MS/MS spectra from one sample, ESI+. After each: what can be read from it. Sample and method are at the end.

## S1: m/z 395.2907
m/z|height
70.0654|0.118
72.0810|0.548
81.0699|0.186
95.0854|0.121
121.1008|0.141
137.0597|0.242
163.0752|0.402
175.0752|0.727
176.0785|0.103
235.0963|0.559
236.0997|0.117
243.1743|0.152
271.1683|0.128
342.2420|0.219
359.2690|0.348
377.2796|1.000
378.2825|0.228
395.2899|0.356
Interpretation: C22H39N2O4+; most likely C22H38N2O4 as [M+H]+. No structure assigned. It comes off at 2.9 min.

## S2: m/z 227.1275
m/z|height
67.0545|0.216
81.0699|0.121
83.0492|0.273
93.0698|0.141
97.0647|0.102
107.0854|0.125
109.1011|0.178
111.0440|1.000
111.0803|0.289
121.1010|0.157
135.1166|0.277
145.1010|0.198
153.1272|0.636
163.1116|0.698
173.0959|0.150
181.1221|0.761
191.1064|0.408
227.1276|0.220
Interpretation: Peaks explained: 181.1221 C11H17O2+, 163.1116 C11H15O+, 111.0440 C6H7O2+. Ion formula C12H19O4+; adduct and structure open. Possibly formed in the source. It comes off at 3.0 min.

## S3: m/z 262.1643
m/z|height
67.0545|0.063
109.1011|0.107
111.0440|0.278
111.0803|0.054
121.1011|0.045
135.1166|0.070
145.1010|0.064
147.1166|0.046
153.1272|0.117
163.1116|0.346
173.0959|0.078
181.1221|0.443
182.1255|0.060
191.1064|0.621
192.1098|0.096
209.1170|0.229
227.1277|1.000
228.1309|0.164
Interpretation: C12H24NO5+; most likely C12H20O5 as [M+NH4]+. No structure assigned. It comes off at 3.0 min.
Ranked candidates for C12H20O5 [M+NH4]+: 4-Oxododecanedioic acid, O=C(O)CCCCCCCC(=O)CCC(=O)O: 0.30; 6-Oxododecanedioic acid, O=C(O)CCCCCC(=O)CCCCC(=O)O: 0.04; other: 0.66

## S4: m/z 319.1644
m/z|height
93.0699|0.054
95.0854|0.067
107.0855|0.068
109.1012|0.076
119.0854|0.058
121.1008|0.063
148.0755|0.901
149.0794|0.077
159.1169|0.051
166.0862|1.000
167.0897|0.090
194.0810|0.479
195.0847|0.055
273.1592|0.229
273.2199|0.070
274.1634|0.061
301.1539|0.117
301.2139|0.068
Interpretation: Assigned ions: 301.1539 C17H21N2O3+, 273.1592 C16H21N2O2+, 194.0810 C10H12NO3+, 166.0862 C9H12NO2+, 148.0755 C9H10NO+, 109.1012 C8H13+. C17H23N2O4+; most likely C17H22N2O4 as [M+H]+. No structure assigned. It comes off at 3.0 min.

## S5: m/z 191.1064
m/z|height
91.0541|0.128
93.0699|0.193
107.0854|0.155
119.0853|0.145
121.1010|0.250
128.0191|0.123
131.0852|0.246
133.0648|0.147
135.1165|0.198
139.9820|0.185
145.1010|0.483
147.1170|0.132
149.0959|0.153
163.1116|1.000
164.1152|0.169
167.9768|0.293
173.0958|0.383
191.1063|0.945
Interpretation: Main product ions: 173.0958 C12H13O+, 163.1116 C11H15O+, 145.1010 C11H13+, 135.1165 C10H15+, 131.0852 C10H11+, 121.1010 C9H13+. Ion formula C12H15O2+; adduct and structure open. It comes off at 3.0 min.

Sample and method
Species: Mus musculus
MS platform: Q Exactive
Preparation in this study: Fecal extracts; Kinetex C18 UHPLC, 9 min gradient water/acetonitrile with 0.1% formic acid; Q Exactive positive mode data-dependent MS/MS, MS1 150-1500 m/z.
Strain: C57BL/6N
Method: C18 UHPLC, Q Exactive, positive mode
Material: feces
Title: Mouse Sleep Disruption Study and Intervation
Tags: Sleep Disruption
